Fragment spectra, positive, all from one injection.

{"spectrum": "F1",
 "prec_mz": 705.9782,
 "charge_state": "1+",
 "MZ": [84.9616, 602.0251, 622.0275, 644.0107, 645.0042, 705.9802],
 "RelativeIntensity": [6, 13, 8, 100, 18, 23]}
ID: Formula C19H22FNO20S2 ([M+K]+), rings plus double bonds: 9. No structure assigned. It comes off at 9 s.
Peaks: m/z 602.0251 C19H22O18S2+• | m/z 622.0275 C19H21KNO20+ (HFS2 lost) | m/z 644.0107 C19H22FKO19S+• | m/z 645.0042 C18H21FKNO19S+• | m/z 705.9802 precursor

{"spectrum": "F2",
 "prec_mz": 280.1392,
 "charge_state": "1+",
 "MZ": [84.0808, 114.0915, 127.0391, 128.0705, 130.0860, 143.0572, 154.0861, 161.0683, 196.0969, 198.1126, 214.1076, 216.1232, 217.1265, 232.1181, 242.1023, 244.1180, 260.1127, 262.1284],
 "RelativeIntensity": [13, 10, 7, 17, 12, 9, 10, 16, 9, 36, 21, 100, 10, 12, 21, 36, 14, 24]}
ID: C11H22NO7+; most likely C11H21NO7 as [M+H]+. No structure assigned. Class: Carboxylic acids and derivatives. It comes off at 19 s.
Peaks: m/z 84.0808 C5H10N+ (C6H12O7 lost) | m/z 114.0915 C6H12NO+ (C5H10O6 lost) | m/z 127.0391 C6H7O3+ (C5H15NO4 lost) | m/z 128.0705 C6H10NO2+ (C5H12O5 lost) | m/z 130.0860 C6H12NO2+ (C5H10O5 lost) | m/z 154.0861 C8H12NO2+ (C3H10O5 lost) | m/z 196.0969 C10H14NO3+ (CH8O4 lost) | m/z 198.1126 C10H16NO3+ (CH6O4 lost) | m/z 214.1076 C10H16NO4+ (CH6O3 lost) | m/z 216.1232 C10H18NO4+ (CH2O2 + H2O lost) | m/z 232.1181 C10H18NO5+ (CH4O2 lost) | m/z 244.1180 C11H18NO5+ (2 H2O lost) | m/z 262.1284 C11H20NO6+ (H2O lost)
Chance of each structure for C11H21NO7 [M+H]+: CC(C)C(NCC(=O)C(O)C(O)C(O)CO)C(=O)O 22% | N-(1-Deoxy-1-fructosyl)valine, CC(C)C(NCC1(O)OC(CO)C(O)C1O)C(=O)O 20% | N-(1-deoxy-fructopyranos-1-yl)-valine betaine, CC(C)C(NCC1(O)OCC(O)C(O)C1O)C(=O)O 19% | CC(C)C(NC(C=O)C(O)C(O)C(O)CO)C(=O)O 8% | not listed 31%

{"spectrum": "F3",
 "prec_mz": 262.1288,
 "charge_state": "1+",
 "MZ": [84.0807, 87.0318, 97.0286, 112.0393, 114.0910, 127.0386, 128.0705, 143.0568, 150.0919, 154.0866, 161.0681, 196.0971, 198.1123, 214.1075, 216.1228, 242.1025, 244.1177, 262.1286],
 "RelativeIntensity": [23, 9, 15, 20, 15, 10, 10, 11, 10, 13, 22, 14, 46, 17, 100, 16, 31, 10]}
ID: Ion formula C11H20NO6+; adduct and structure open. It comes off at 19 s.
Peaks: m/z 84.0807 C5H10N+ (C6H10O6 lost) | m/z 97.0286 C5H5O2+ (C6H15NO4 lost) | m/z 112.0393 C5H6NO2+ (C6H14O4 lost) | m/z 114.0910 C6H12NO+ (C5H8O5 lost) | m/z 127.0386 C6H7O3+ (C5H13NO3 lost) | m/z 128.0705 C6H10NO2+ (C5H10O4 lost) | m/z 150.0919 C9H12NO+ (C2H8O5 lost) | m/z 154.0866 C8H12NO2+ (C3H8O4 lost) | m/z 196.0971 C10H14NO3+ (CH6O3 lost) | m/z 198.1123 C10H16NO3+ (CH2O2 + H2O lost) | m/z 214.1075 C10H16NO4+ (CH4O2 lost) | m/z 216.1228 C10H18NO4+ (CH2O2 lost) | m/z 244.1177 C11H18NO5+ (H2O lost) | m/z 262.1286 precursor

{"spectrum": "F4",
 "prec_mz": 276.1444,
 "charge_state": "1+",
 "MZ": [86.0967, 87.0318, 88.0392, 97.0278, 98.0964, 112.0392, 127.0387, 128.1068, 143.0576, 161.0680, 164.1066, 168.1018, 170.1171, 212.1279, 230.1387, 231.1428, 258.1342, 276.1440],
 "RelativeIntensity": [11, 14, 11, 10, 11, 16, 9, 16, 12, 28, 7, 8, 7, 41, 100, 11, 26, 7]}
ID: Ion formula C12H22NO6+; adduct and structure open. It comes off at 22 s.
Peaks: m/z 86.0967 C5H12N+ (C7H10O6 lost) | m/z 88.0392 C3H6NO2+ (C9H16O4 lost) | m/z 97.0278 C5H5O2+ (C7H17NO4 lost) | m/z 98.0964 C6H12N+ (C6H10O6 lost) | m/z 112.0392 C5H6NO2+ (C7H16O4 lost) | m/z 127.0387 C6H7O3+ (C6H15NO3 lost) | m/z 128.1068 C7H14NO+ (C5H8O5 lost) | m/z 164.1066 C10H14NO+ (C2H8O5 lost) | m/z 168.1018 C9H14NO2+ (C3H8O4 lost) | m/z 170.1171 C9H16NO2+ (C3H6O4 lost) | m/z 212.1279 C11H18NO3+ (CH2O2 + H2O lost) | m/z 230.1387 C11H20NO4+ (CH2O2 lost) | m/z 258.1342 C12H20NO5+ (H2O lost) | m/z 276.1440 precursor

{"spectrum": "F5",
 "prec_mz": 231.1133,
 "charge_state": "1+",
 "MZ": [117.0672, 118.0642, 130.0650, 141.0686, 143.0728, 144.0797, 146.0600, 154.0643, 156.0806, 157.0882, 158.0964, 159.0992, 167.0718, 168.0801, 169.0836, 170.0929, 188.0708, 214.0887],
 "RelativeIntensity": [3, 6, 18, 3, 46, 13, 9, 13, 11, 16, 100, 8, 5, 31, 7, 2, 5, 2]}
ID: [M+H]+ of Tetrahydroharman-3-carboxylic acid (C13H14N2O2); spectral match. CC1NC(C(=O)O)Cc2c1[nH]c1ccccc21. It comes off at 161 s.
Peaks: m/z 118.0642 C8H8N+ (C5H7NO2 lost) | m/z 130.0650 C9H8N+ indolylmethyl (quinolinium) | m/z 143.0728 C10H9N+• | m/z 146.0600 C9H8NO+ (C4H7NO lost) | m/z 154.0643 C11H8N+ (C2H7NO2 lost) | m/z 156.0806 C11H10N+ (C2H5NO2 lost) | m/z 157.0882 C11H11N+• | m/z 158.0964 C11H12N+ (C2H3NO2 lost) | m/z 168.0801 C12H10N+ (CH5NO2 lost) | m/z 188.0708 C11H10NO2+ (C2H5N lost)

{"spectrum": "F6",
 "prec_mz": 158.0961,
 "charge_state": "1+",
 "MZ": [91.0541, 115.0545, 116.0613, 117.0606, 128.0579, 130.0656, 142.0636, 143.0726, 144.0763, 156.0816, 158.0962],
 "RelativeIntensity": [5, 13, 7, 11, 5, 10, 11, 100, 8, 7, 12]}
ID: Ion formula C11H12N+; adduct and structure open. May be an in-source fragment. It comes off at 190 s.
Peaks: m/z 91.0541 C7H7+ (C4H5N lost) | m/z 115.0545 C9H7+ (C2H5N lost) | m/z 130.0656 C9H8N+ (C2H4 lost) | m/z 143.0726 C10H9N+• | m/z 158.0962 precursor

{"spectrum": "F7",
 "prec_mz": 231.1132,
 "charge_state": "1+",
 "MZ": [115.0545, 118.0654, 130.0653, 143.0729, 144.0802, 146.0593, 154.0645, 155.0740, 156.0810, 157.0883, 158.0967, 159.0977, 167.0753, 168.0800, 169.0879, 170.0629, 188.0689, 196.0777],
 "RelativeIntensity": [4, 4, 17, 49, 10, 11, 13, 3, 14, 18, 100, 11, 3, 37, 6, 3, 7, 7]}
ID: C13H14N2O2, seen as [M+H]+. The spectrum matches Tetrahydroharman-3-carboxylic acid, CC1NC(C(=O)O)Cc2c1[nH]c1ccccc21 (MSI level 2). It comes off at 192 s.
Peaks: m/z 118.0654 C8H8N+ (C5H7NO2 lost) | m/z 130.0653 C9H8N+ indolylmethyl (quinolinium) | m/z 143.0729 C10H9N+• | m/z 144.0802 C10H10N+ (C3H5NO2 lost) | m/z 146.0593 C9H8NO+ (C4H7NO lost) | m/z 154.0645 C11H8N+ (C2H7NO2 lost) | m/z 156.0810 C11H10N+ (C2H5NO2 lost) | m/z 157.0883 C11H11N+• | m/z 158.0967 C11H12N+ (C2H3NO2 lost) | m/z 168.0800 C12H10N+ (CH5NO2 lost)

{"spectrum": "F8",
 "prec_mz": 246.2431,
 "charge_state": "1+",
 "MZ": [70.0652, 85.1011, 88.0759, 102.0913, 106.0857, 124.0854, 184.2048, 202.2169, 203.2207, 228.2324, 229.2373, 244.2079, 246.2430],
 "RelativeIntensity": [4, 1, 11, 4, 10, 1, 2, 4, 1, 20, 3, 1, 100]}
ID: Ion formula C14H32NO2+; adduct and structure open. It comes off at 308 s.
Peaks: m/z 202.2169 C12H28NO+ (C2H4O lost) | m/z 228.2324 C14H30NO+ (H2O lost) | m/z 246.2430 precursor

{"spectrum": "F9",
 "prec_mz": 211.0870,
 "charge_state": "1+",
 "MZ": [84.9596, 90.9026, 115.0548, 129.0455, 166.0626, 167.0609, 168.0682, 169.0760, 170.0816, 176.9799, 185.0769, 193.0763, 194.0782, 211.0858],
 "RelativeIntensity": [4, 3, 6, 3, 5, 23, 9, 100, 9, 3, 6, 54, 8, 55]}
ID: [M+H]+ of C13H10N2O: 1-acetyl beta carboline, CC(=O)c1nccc2c1[nH]c1ccccc12. It comes off at 324 s.
Peaks: m/z 115.0548 C9H7+ (C4H4N2O lost) | m/z 167.0609 C11H7N2+ (C2H4O lost) | m/z 169.0760 C11H9N2+ (C2H2O lost) | m/z 193.0763 C13H9N2+ (H2O lost) | m/z 211.0858 precursor
Chance of each structure for C13H10N2O [M+H]+: 1-acetyl beta carboline, CC(=O)c1nccc2c1[nH]c1ccccc12 93% | not listed 7%

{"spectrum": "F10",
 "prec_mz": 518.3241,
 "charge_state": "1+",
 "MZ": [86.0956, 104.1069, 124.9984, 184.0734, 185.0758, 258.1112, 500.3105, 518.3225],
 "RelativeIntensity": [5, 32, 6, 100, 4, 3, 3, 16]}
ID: Fragments are those of a lysophosphatidylcholine. Mass fits LPC 18:3, C26H48NO7P, as [M+H]+. It comes off at 393 s.
Peaks: m/z 86.0956 C5H12N+ | m/z 104.1069 C5H14NO+ | m/z 184.0734 C5H15NO4P+ | m/z 518.3225 precursor

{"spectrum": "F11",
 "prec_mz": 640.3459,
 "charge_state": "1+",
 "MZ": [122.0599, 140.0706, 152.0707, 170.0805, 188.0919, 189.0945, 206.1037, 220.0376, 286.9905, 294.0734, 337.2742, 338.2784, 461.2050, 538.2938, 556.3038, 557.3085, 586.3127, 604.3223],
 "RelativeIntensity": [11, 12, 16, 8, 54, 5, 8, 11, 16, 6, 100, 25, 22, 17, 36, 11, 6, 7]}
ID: C29H55NO12P+; most likely C29H54NO12P as [M+H]+. No structure assigned. Class: Glycerophospholipids. It comes off at 400 s.
Peaks: m/z 122.0599 C7H8NO+ | m/z 140.0706 C7H10NO2+ | m/z 152.0707 C8H10NO2+ | m/z 170.0805 C8H12NO3+ | m/z 188.0919 C8H14NO4+ | m/z 220.0376 C7H11NO5P+ | m/z 294.0734 C10H17NO7P+ | m/z 337.2742 C21H37O3+ | m/z 538.2938 C28H45NO7P+ (CH10O5 lost) | m/z 556.3038 C28H47NO8P+ (CH8O4 lost) | m/z 586.3127 C29H49NO9P+ (3 H2O lost) | m/z 604.3223 C29H51NO10P+ (2 H2O lost)
Chance of each structure for C29H54NO12P [M+H]+: CCCCCC=CCC=CCCCCCCCC(=O)OCC(O)COP(=O)(O)OCCNCC1(O)OCC(O)C(O)C1O 44% | CCCCCC=CCC=CCCCCCCCC(=O)OC(CO)COP(=O)(O)OCCNCC1(O)OCC(O)C(O)C1O 27% | Hexosyl LPE 18:2, CCCCCC=CCC=CCCCCCCCC(=O)OC(CO)COP(=O)(O)OCCNC1OC(CO)C(O)C(O)C1O 6% | not listed 23%

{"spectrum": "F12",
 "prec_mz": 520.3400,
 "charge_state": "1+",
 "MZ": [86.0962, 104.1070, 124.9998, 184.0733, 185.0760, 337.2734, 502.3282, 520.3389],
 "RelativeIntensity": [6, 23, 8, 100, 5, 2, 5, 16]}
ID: LPC 18:2, C26H50NO7P, [M+H]+; lysophosphatidylcholine by its class-specific fragments. It comes off at 411 s.
Peaks: m/z 86.0962 C5H12N+ | m/z 104.1070 C5H14NO+ | m/z 124.9998 C2H6O4P+ | m/z 184.0733 C5H15NO4P+ | m/z 502.3282 C26H49NO6P+ (H2O lost) | m/z 520.3389 precursor

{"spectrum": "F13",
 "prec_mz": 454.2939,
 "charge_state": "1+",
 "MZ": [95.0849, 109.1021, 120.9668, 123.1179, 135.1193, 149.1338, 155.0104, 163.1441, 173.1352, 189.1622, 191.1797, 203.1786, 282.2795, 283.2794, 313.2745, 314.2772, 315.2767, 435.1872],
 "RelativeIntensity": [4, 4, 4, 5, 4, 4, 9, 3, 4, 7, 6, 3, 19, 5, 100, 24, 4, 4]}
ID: lysophosphatidylethanolamine; LPE 16:0; C21H44NO7P; [M+H]+. It comes off at 419 s.
Peaks: m/z 109.1021 C8H13+ | m/z 155.0104 C3H8O5P+ | m/z 191.1797 C14H23+ | m/z 282.2795 C18H36NO+ (C3H9O6P lost) | m/z 313.2745 C19H37O3+ (C2H8NO4P lost)

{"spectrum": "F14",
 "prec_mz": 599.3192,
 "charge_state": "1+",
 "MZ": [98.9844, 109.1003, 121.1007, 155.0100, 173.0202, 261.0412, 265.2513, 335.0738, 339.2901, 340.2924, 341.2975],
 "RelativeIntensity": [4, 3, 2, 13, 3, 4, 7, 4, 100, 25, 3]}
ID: C27H52O12P+; most likely C27H51O12P as [M+H]+. No structure assigned. It comes off at 420 s.
Peaks: m/z 98.9844 H4O4P+ | m/z 155.0100 C3H8O5P+ | m/z 339.2901 C21H39O3+

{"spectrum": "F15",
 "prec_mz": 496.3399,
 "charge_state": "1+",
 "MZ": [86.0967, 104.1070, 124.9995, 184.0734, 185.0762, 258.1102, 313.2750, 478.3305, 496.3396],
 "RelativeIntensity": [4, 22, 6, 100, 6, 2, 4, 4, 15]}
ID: lysophosphatidylcholine; LPC 16:0; C24H50NO7P; [M+H]+. It comes off at 422 s.
Peaks: m/z 86.0967 C5H12N+ | m/z 104.1070 C5H14NO+ | m/z 124.9995 C2H6O4P+ | m/z 184.0734 C5H15NO4P+ | m/z 478.3305 C24H49NO6P+ (H2O lost) | m/z 496.3396 precursor

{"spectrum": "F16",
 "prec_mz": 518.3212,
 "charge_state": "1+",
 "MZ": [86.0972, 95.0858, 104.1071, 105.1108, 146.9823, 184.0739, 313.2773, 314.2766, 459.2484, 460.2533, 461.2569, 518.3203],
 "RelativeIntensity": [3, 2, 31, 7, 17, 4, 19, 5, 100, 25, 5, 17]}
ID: [M+Na]+ of C24H50NO7P. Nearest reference: LPC 16:0; the fit is partial. It comes off at 422 s.
Peaks: m/z 86.0972 C5H12N+ | m/z 95.0858 C7H11+ | m/z 104.1071 C5H14NO+ | m/z 146.9823 C2H5NaO4P+ | m/z 313.2773 C22H35N+• | m/z 459.2484 C21H41NaO7P+ (C3H9N lost) | m/z 518.3203 precursor

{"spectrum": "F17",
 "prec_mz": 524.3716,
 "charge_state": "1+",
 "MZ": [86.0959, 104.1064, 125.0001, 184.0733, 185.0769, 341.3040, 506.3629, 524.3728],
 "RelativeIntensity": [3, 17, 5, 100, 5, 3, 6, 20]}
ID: Level 3: LPC 18:0 | C26H54NO7P | [M+H]+. It comes off at 459 s.
Peaks: m/z 104.1064 C5H14NO+ | m/z 125.0001 C2H6O4P+ | m/z 184.0733 C5H15NO4P+ | m/z 524.3728 precursor

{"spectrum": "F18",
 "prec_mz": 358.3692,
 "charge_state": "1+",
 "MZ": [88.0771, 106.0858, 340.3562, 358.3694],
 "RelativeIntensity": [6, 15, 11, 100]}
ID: Ion formula C22H48NO2+; adduct and structure open. It comes off at 468 s.
Peaks: m/z 340.3562 C22H46NO+ (H2O lost) | m/z 358.3694 precursor

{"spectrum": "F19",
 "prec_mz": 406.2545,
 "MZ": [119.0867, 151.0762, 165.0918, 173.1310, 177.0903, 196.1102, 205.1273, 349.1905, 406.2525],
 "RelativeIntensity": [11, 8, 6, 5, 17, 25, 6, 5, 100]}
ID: Not annotated. It comes off at 553 s.

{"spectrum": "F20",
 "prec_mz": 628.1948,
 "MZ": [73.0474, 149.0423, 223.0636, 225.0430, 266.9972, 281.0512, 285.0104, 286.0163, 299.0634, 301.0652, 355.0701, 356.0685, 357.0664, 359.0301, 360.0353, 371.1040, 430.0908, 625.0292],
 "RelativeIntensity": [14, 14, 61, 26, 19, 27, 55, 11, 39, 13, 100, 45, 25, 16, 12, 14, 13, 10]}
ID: Unknown. It comes off at 575 s.

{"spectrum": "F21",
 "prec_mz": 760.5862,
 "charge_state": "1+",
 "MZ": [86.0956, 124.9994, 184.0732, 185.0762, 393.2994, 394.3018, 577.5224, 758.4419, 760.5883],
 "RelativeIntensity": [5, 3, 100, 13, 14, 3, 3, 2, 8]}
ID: Fragments are those of a phosphatidylcholine. Mass fits PC 34:1, C42H82NO8P, as [M+H]+. It comes off at 585 s.
Peaks: m/z 86.0956 C5H12N+ | m/z 184.0732 C5H15NO4P+ | m/z 393.2994 C24H41O4+ | m/z 760.5883 precursor

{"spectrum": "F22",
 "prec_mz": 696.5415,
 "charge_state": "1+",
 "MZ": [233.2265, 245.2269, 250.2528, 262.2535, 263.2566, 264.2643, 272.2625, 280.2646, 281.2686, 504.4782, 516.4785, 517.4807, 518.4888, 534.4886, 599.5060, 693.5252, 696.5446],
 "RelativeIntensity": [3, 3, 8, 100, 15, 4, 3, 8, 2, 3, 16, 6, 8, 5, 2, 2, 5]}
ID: C40H74NO8+; most likely C40H73NO8 as [M+H]+. No structure assigned. Class: Sphingolipids. It comes off at 594 s.
Peaks: m/z 250.2528 C17H32N+ | m/z 262.2535 C18H32N+ | m/z 280.2646 C18H34NO+ | m/z 516.4785 C34H62NO2+ (C6H12O6 lost) | m/z 534.4886 C34H64NO3+ (C6H10O5 lost) | m/z 696.5446 precursor

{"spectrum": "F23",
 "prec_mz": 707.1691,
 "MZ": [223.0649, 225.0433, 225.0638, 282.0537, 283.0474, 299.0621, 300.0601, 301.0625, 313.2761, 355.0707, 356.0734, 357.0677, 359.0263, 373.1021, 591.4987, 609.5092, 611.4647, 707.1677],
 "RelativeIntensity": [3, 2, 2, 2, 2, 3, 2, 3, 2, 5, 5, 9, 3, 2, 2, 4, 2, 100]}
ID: No annotation. It comes off at 604 s.

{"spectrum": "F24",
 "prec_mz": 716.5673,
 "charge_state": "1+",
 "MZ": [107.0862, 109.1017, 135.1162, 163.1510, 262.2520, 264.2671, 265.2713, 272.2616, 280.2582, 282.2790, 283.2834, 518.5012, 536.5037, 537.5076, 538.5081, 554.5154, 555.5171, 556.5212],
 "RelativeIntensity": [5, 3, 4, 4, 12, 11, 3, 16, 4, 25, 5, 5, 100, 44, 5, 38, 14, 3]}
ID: C40H78NO9+; most likely C40H77NO9 as [M+H]+. No structure assigned. It comes off at 604 s.
Peaks: m/z 107.0862 C8H11+ | m/z 262.2520 C18H32N+ | m/z 282.2790 C18H36NO+ | m/z 536.5037 C34H66NO3+ (C6H12O6 lost) | m/z 554.5154 C34H68NO4+ (C6H10O5 lost)

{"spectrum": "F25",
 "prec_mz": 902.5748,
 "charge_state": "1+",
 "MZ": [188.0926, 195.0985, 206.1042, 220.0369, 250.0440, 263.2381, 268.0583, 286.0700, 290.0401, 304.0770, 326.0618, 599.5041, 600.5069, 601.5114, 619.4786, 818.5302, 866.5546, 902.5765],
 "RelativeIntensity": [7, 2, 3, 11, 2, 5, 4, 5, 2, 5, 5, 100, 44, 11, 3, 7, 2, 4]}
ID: C47H85NO13P+; most likely C47H84NO13P as [M+H]+. No structure assigned. Class: Glycerophospholipids. It comes off at 609 s.
Peaks: m/z 188.0926 C8H14NO4+ | m/z 220.0369 C7H11NO5P+ | m/z 263.2381 C18H31O+ | m/z 268.0583 C8H15NO7P+ | m/z 286.0700 C15H12NO5+ | m/z 599.5041 C39H67O4+ | m/z 902.5765 precursor
Chance of each structure for C47H84NO13P [M+H]+: CCCCCC=CCC=CCCCCCCCC(=O)OCC(COP(=O)(O)OCCNCC1(O)OCC(O)C(O)C1O)OC(=O)CCCCCCCC=CCC=CCCCCC (in silico) 22% | not listed 78%

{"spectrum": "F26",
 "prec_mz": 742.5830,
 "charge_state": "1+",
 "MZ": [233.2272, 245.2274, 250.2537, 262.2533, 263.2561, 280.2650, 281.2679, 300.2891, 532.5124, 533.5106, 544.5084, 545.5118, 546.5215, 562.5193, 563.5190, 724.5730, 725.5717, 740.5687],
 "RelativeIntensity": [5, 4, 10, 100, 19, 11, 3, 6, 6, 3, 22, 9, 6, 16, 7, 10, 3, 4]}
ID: C42H80NO9+; most likely C42H79NO9 as [M+H]+. No structure assigned. It comes off at 625 s.
Peaks: m/z 233.2272 C17H29+ | m/z 250.2537 C17H32N+ | m/z 262.2533 C18H32N+ | m/z 300.2891 C18H38NO2+ | m/z 544.5084 C36H66NO2+ (C6H14O7 lost) | m/z 562.5193 C36H68NO3+ (C6H12O6 lost) | m/z 563.5190 C40H67O+ (C2H13NO8 lost) | m/z 724.5730 C42H78NO8+ (H2O lost)

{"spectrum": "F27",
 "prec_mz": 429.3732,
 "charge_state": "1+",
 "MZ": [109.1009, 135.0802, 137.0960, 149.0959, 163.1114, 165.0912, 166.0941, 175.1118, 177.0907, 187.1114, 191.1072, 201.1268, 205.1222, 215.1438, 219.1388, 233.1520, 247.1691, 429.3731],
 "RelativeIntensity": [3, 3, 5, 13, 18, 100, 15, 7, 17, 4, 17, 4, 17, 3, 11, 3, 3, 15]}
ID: Ion formula C29H49O2+; adduct and structure open. It comes off at 633 s.
Peaks: m/z 137.0960 C9H13O+ | m/z 149.0959 C10H13O+ | m/z 163.1114 C11H15O+ | m/z 165.0912 C10H13O2+ | m/z 175.1118 C12H15O+ | m/z 177.0907 C11H13O2+ | m/z 187.1114 C13H15O+ | m/z 191.1072 C12H15O2+ | m/z 205.1222 C13H17O2+ | m/z 219.1388 C14H19O2+ | m/z 429.3731 precursor

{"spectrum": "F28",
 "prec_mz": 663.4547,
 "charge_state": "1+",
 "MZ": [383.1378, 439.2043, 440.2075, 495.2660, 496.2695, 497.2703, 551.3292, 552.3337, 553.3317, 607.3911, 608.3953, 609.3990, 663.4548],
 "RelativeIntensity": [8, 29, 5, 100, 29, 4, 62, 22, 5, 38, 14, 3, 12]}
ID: Putatively Tris(2,4-di-tert-butylphenyl)phosphate (C42H63O4P, [M+H]+): CC(C)(C)c1ccc(OP(=O)(Oc2ccc(C(C)(C)C)cc2C(C)(C)C)Oc2ccc(C(C)(C)C)cc2C(C)(C)C)c(C(C)(C)C)c1. It comes off at 711 s.
Peaks: m/z 439.2043 C26H32O4P+ | m/z 495.2660 C30H40O4P+ (C12H24 lost) | m/z 551.3292 C34H48O4P+ (C8H16 lost) | m/z 607.3911 C38H56O4P+ (C4H8 lost) | m/z 663.4548 precursor

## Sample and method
Source given for the study: food metagenome
MS platform: maXis
Preparation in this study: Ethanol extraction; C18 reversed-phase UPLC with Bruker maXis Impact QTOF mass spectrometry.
Material: food
Extract: ethanol
Method: C18 RP-UPLC, Bruker maXis Impact QTOF
Study: ONR - Human Diet - QTOF
Keywords: food
Repository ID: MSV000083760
